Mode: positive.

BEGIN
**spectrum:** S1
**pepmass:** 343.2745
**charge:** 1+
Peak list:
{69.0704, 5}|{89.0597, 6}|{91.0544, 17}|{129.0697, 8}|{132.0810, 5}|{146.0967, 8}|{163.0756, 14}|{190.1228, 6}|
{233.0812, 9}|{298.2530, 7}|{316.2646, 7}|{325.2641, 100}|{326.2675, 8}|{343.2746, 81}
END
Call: Fragment formulas: 325.2641 C22H33N2+, 91.0544 C7H7+. Best formula C22H34N2O as [M+H]+; not identified further. Elutes at 14.5 min.

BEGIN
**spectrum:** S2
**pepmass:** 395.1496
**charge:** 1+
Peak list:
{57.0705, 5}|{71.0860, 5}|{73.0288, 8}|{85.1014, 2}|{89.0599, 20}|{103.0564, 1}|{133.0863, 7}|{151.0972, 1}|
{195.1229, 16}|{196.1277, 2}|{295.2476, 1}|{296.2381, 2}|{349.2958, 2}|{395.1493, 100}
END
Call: Fragments: 73.0288 C3H5O2+, 71.0860 C5H11+, 57.0705 C4H9+. The ion is best explained as C23H23O6+. Elutes at 14.5 min.

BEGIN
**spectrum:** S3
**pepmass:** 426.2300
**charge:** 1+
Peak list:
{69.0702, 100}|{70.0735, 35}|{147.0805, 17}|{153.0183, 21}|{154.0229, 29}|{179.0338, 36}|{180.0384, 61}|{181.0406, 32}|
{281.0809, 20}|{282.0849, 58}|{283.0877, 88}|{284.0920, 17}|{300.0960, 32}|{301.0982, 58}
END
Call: Not annotated. Elutes at 14.6 min.

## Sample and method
Mass spectrometer: Q-Exactive plus
Material: NIH standard mixture
Method: MS1 resolution 17K, TOP4
Run type: standard
Dose: concentration level 1
Dataset: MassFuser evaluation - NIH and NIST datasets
